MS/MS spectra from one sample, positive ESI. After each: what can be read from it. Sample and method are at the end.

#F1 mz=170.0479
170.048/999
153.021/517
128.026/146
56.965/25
Ion C7H9ClN3+, likely [M+H]+ of C7H8ClN3; structure open. Retention 223 s.
Possible structures for C7H8ClN3 [M+H]+ (probability): 4-chlorophenylguanidine, N=C(N)Nc1ccc(Cl)cc1 (0.39); 2-(3-chlorophenyl)guanidine, NC(N)=Nc1cccc(Cl)c1 (0.05); not listed (0.56)
Assigned peaks: 128.026 C6H7ClN+ loss of CH2N2; 153.021 C7H6ClN2+ loss of NH3; 170.048 C7H9ClN3+ (precursor)

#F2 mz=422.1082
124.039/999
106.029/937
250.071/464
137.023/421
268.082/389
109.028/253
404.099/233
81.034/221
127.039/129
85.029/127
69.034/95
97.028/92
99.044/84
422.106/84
Ion formula C19H20NO10+; adduct and structure open. Retention 143 s.
Assigned peaks: 69.034 C4H5O+; 81.034 C5H5O+; 85.029 C4H5O2+; 97.028 C5H5O2+; 99.044 C5H7O2+; 106.029 C6H4NO+; 109.028 C6H5O2+; 124.039 C6H6NO2+; 127.039 C6H7O3+; 137.023 C7H5O3+; 250.071 C12H12NO5+ loss of C7H8O5; 268.082 C12H14NO6+ loss of C7H6O4; 404.099 C19H18NO9+ loss of H2O; 422.106 C19H20NO10+ (precursor)

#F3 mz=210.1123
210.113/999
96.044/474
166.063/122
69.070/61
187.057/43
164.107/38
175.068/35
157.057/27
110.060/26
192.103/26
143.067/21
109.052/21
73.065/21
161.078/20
Ion formula C11H16NO3+; adduct and structure open. Retention 66 s.
Assigned peaks: 69.070 C5H9+ loss of C6H7NO3; 73.065 C4H9O+ loss of C7H7NO2; 96.044 C5H6NO+ loss of C6H10O2; 110.060 C6H8NO+ loss of C5H8O2; 164.107 C10H14NO+ loss of CH2O2; 166.063 C9H10O3+•; 192.103 C11H14NO2+ loss of H2O; 210.113 C11H16NO3+ (precursor)

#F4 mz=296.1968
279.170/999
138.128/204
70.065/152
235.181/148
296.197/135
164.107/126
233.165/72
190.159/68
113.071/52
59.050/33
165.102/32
Ion C15H26N3O3+, likely [M+H]+ of C15H25N3O3; structure open. Retention 227 s.
Assigned peaks: 70.065 C4H8N+; 113.071 C5H9N2O+ loss of C10H17NO2; 138.128 C9H16N+ loss of C6H10N2O3; 164.107 C10H14NO+ loss of C5H12N2O2; 190.159 C13H20N+ loss of C2H6N2O3; 233.165 C14H21N2O+ loss of CH5NO2; 235.181 C14H23N2O+ loss of CH3NO2; 279.170 C15H23N2O3+ loss of NH3; 296.197 C15H26N3O3+ (precursor)

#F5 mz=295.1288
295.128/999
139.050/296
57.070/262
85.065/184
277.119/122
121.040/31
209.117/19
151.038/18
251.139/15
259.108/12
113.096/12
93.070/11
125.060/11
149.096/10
Ion C14H19N2O5+, likely [M+H]+ of C14H18N2O5; structure open. Retention 141 s.
Assigned peaks: 57.070 C4H9+; 85.065 C5H9O+; 121.040 C6H5N2O+ loss of C8H14O4; 139.050 C6H7N2O2+ loss of C8H12O3; 151.038 C8H7O3+ loss of C6H12N2O2; 209.117 C12H17O3+ loss of C2H2N2O2; 251.139 C13H19N2O3+ loss of CO2; 259.108 C14H15N2O3+ loss of 2 H2O; 277.119 C14H17N2O4+ loss of H2O; 295.128 C14H19N2O5+ (precursor)

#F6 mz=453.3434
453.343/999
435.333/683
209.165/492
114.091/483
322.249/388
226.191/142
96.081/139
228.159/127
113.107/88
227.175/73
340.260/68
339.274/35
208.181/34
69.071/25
Ion formula C24H45N4O4+; adduct and structure open. Likely class: Lactams. Retention 161 s.
Assigned peaks: 96.081 C6H10N+; 113.107 C6H13N2+; 114.091 C6H12NO+; 208.181 C12H22N3+; 209.165 C12H21N2O+; 226.191 C12H24N3O+; 227.175 C12H23N2O2+; 228.159 C12H22NO3+; 322.249 C18H32N3O2+ loss of C6H13NO2; 339.274 C18H35N4O2+ loss of C6H10O2; 340.260 C18H34N3O3+ loss of C6H11NO; 435.333 C24H43N4O3+ loss of H2O; 453.343 C24H45N4O4+ (precursor)

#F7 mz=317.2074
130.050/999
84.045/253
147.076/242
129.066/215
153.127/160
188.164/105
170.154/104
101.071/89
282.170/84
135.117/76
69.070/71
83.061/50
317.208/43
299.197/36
Ion C15H29N2O5+, likely [M+H]+ of C15H28N2O5; structure open. Likely class: Carboxylic acids and derivatives. Retention 206 s.
Possible structures for C15H28N2O5 [M+H]+ (probability): 3-hydroxydecanoyl glutamine, CCCCCCCC(O)CC(=O)NC(CCC(N)=O)C(=O)O (in silico) (0.12); NC(=O)CCC(NC(=O)CCCCCCCCCO)C(=O)O (in silico) (0.03); not listed (0.85)
Assigned peaks: 69.070 C5H9+; 83.061 C4H7N2+; 84.045 C4H6NO+; 101.071 C4H9N2O+; 129.066 C5H9N2O2+ loss of C10H20O3; 130.050 C5H8NO3+ loss of C10H21NO2; 135.117 C10H15+ loss of C5H14N2O5; 147.076 C5H11N2O3+ loss of C10H18O2; 153.127 C10H17O+ loss of C5H12N2O4; 170.154 C10H20NO+ loss of C5H9NO4; 188.164 C10H22NO2+ loss of C5H7NO3; 282.170 C15H24NO4+ loss of H2O + NH3; 317.208 C15H29N2O5+ (precursor)

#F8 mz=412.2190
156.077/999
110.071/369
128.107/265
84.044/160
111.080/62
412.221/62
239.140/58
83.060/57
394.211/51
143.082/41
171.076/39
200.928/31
Ion C18H30N5O6+, likely [M+H]+ of C18H29N5O6; structure open. Likely class: Carboxylic acids and derivatives. Retention 41 s.
Possible structures for C18H29N5O6 [M+H]+ (probability): CCCCC(O)CC(=O)NC(CCC(N)=O)C(=O)NC(Cc1cnc[nH]1)C(=O)O (in silico) (0.20); not listed (0.80)
Assigned peaks: 83.060 C4H7N2+; 84.044 C4H6NO+; 110.071 C5H8N3+; 111.080 C7H11O+; 128.107 C7H14NO+; 143.082 C6H11N2O2+; 156.077 C6H10N3O2+; 239.140 C12H19N2O3+ loss of C6H11N3O3; 412.221 C18H30N5O6+ (precursor)

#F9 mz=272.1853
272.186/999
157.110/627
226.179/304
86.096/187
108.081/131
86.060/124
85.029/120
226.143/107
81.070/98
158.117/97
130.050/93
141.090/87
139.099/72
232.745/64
Ion formula probably C14H26NO4+. Retention 45 s.
Assigned peaks: 81.070 C6H9+ loss of C8H17NO4; 85.029 C4H5O2+ loss of C10H21NO2; 86.060 C4H8NO+ loss of C10H18O3; 86.096 C5H12N+ loss of C9H14O4; 108.081 C7H10N+ loss of C7H16O4; 130.050 C5H8NO3+ loss of C9H18O; 141.090 C8H13O2+ loss of C6H13NO2; 158.117 C8H16NO2+ loss of C6H10O2; 226.143 C12H20NO3+ loss of C2H6O; 226.179 C13H24NO2+ loss of CH2O2; 272.186 C14H26NO4+ (precursor)

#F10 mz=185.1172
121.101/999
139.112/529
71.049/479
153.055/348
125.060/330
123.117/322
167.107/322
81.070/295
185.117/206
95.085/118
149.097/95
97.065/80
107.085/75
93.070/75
Ion formula C10H17O3+; adduct and structure open. Retention 142 s.
Assigned peaks: 71.049 C4H7O+ loss of C6H10O2; 81.070 C6H9+ loss of C4H8O3; 93.070 C7H9+ loss of C3H8O3; 95.085 C7H11+ loss of C3H6O3; 97.065 C6H9O+ loss of C4H8O2; 107.085 C8H11+ loss of C2H6O3; 121.101 C9H13+ loss of CH2O2 + H2O; 123.117 C9H15+ loss of CH2O3; 125.060 C7H9O2+ loss of C3H8O; 139.112 C9H15O+ loss of CH2O2; 149.097 C10H13O+ loss of 2 H2O; 167.107 C10H15O2+ loss of H2O; 185.117 C10H17O3+ (precursor)

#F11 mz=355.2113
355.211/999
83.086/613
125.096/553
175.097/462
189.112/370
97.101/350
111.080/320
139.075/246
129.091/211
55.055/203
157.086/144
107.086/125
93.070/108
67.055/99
Ion formula probably C19H31O6+. Retention 219 s.
Assigned peaks: 55.055 C4H7+; 67.055 C5H7+; 83.086 C6H11+; 93.070 C7H9+; 97.101 C7H13+; 107.086 C8H11+; 111.080 C7H11O+; 125.096 C8H13O+; 129.091 C7H13O2+; 139.075 C8H11O2+; 157.086 C8H13O3+ loss of C11H18O3; 175.097 C8H15O4+ loss of C11H16O2; 189.112 C9H17O4+ loss of C10H14O2; 355.211 C19H31O6+ (precursor)

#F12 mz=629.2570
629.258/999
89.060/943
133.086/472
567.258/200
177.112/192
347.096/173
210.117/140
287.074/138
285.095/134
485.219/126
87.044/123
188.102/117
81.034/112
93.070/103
Ion C31H42NaO12+, likely [M+Na]+ of C31H42O12; structure open. Retention 216 s.
Assigned peaks: 81.034 C5H5O+; 87.044 C4H7O2+; 89.060 C4H9O2+; 93.070 C7H9+; 133.086 C6H13O3+; 177.112 C8H17O4+; 285.095 C11H18NaO7+; 287.074 C10H16NaO8+; 347.096 C12H20NaO10+; 485.219 C27H33O8+ loss of C4H9NaO4; 567.258 C30H40NaO9+ loss of CH2O3; 629.258 C31H42NaO12+ (precursor)

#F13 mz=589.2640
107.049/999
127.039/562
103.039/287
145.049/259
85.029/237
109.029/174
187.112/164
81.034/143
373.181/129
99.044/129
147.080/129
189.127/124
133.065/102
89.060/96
Ion formula C31H41O11+; adduct and structure open. Retention 216 s.
Assigned peaks: 81.034 C5H5O+; 85.029 C4H5O2+; 89.060 C4H9O2+; 99.044 C5H7O2+; 103.039 C4H7O3+; 107.049 C7H7O+; 109.029 C6H5O2+; 127.039 C6H7O3+; 133.065 C9H9O+; 145.049 C6H9O4+; 147.080 C10H11O+; 187.112 C13H15O+; 189.127 C13H17O+

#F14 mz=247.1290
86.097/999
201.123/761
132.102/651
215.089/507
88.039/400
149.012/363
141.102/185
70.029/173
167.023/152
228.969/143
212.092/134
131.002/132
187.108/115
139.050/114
Ion C10H19N2O5+, likely [M+H]+ of C10H18N2O5; structure open. Likely class: Carboxylic acids and derivatives. Retention 41 s.
Possible structures for C10H18N2O5 [M+H]+ (probability): Asp-Ile, CCC(C)C(NC(=O)C(N)CC(=O)O)C(=O)O (0.16); aspartylleucine, CC(C)CC(NC(=O)C(N)CC(=O)O)C(=O)O (0.10); not listed (0.74)
Assigned peaks: 70.029 C3H4NO+ loss of C7H15NO4; 86.097 C5H12N+ loss of C5H7NO5; 88.039 C3H6NO2+ loss of C7H13NO3; 132.102 C6H14NO2+ loss of C4H5NO3; 141.102 C7H13N2O+ loss of C3H6O4; 187.108 C8H15N2O3+ loss of C2H4O2; 201.123 C9H17N2O3+ loss of CH2O2; 212.092 C10H14NO4+ loss of H2O + NH3

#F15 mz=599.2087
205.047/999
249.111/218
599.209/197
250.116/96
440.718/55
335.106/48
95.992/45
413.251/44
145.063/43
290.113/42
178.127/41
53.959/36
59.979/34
Ion C29H36NaO12+, likely [M+Na]+ of C29H36O12; structure open. Retention 163 s.
Assigned peaks: 145.063 C8H10NaO+; 205.047 C9H10NaO4+; 599.209 C29H36NaO12+ (precursor)

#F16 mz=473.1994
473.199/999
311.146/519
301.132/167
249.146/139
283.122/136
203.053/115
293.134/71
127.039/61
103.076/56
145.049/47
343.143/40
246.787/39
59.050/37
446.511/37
Ion C20H34NaO11+, likely [M+Na]+ of C20H34O11; structure open. Retention 166 s.
Assigned peaks: 59.050 C3H7O+; 103.076 C5H11O2+; 127.039 C6H7O3+; 145.049 C6H9O4+; 203.053 C6H12NaO6+; 249.146 C13H22NaO3+; 311.146 C14H24NaO6+ loss of C6H10O5; 473.199 C20H34NaO11+ (precursor)

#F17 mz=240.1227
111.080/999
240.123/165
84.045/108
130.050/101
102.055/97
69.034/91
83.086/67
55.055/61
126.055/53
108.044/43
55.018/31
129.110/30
Ion formula probably C12H18NO4+. Likely class: Carboxylic acids and derivatives. Retention 65 s.
Possible structures for C12H19NO5 [M+H-H2O]+ (probability): 2-[[(E)-hept-2-enoyl]amino]pentanedioic acid, CCCCC=CC(=O)NC(CCC(=O)O)C(=O)O (0.27); 2-(3-methylhex-2-enoylamino)pentanedioic acid, CCCC(C)=CC(=O)NC(CCC(=O)O)C(=O)O (in silico) (0.03); not listed (0.70)
Assigned peaks: 55.055 C4H7+ loss of C8H11NO4; 69.034 C4H5O+ loss of C8H13NO3; 83.086 C6H11+ loss of C6H7NO4; 84.045 C4H6NO+ loss of C8H12O3; 102.055 C4H8NO2+ loss of C8H10O2; 108.044 C6H6NO+ loss of C6H12O3; 111.080 C7H11O+ loss of C5H7NO3; 126.055 C6H8NO2+ loss of C6H10O2; 130.050 C5H8NO3+ loss of C7H10O; 240.123 C12H18NO4+ (precursor)

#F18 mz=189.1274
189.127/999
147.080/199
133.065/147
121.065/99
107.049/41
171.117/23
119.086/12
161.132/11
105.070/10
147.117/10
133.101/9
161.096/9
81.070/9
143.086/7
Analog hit: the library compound | Cc1ccc2c(c1)C1(C(C)C)CCC2(C)OO1 | [M+H-H2O]+ | delta -26.0157 | -C2H2. 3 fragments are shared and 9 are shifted. That gives C13H17O+. The scaffold is a hypothesis. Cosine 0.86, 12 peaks. Retention 208 s.
Assigned peaks: 81.070 C6H9+ loss of C7H8O; 105.070 C8H9+ loss of C5H8O; 119.086 C9H11+ loss of C4H6O; 121.065 C8H9O+ loss of C5H8; 133.065 C9H9O+ loss of C4H8; 133.101 C10H13+ loss of C3H4O; 147.080 C10H11O+ loss of C3H6; 147.117 C11H15+ loss of C2H2O; 161.096 C11H13O+ loss of C2H4; 161.132 C12H17+ loss of CO; 171.117 C13H15+ loss of H2O; 189.127 C13H17O+ (precursor)

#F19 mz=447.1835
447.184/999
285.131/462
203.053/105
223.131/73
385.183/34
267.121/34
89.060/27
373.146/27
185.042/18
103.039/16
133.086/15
Ion C18H32NaO11+, likely [M+Na]+ of C18H32O11; structure open. Retention 146 s.
Assigned peaks: 89.060 C4H9O2+; 203.053 C6H12NaO6+; 223.131 C11H20NaO3+; 267.121 C12H20NaO5+ loss of C6H12O6; 285.131 C12H22NaO6+ loss of C6H10O5; 373.146 C15H26NaO9+ loss of C3H6O2; 385.183 C17H30NaO8+ loss of CH2O3; 447.184 C18H32NaO11+ (precursor)

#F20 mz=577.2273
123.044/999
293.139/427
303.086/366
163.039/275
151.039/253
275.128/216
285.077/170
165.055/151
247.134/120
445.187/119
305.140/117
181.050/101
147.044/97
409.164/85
Ion formula C29H37O12+; adduct and structure open. Retention 167 s.
Assigned peaks: 123.044 C7H7O2+; 147.044 C9H7O2+; 151.039 C8H7O3+; 163.039 C9H7O3+; 165.055 C9H9O3+; 181.050 C9H9O4+; 247.134 C15H19O3+; 275.128 C16H19O4+; 285.077 C16H13O5+; 293.139 C16H21O5+; 303.086 C16H15O6+; 305.140 C17H21O5+; 409.164 C24H25O6+ loss of C5H12O6; 445.187 C24H29O8+ loss of C5H8O4

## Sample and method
Species: Homo sapiens
Instrument: Q Exactive
Preparation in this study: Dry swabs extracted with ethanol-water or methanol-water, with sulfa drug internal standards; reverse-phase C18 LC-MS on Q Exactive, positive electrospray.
Material: skin swab
Time: day 16
Treatment: bacteriophage therapy with antibiotics
Extract: ethanol-water (1:1)
Method: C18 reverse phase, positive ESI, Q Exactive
Clinical group: Staphylococcus aureus device infection
Study: Bacteriophage
Tags: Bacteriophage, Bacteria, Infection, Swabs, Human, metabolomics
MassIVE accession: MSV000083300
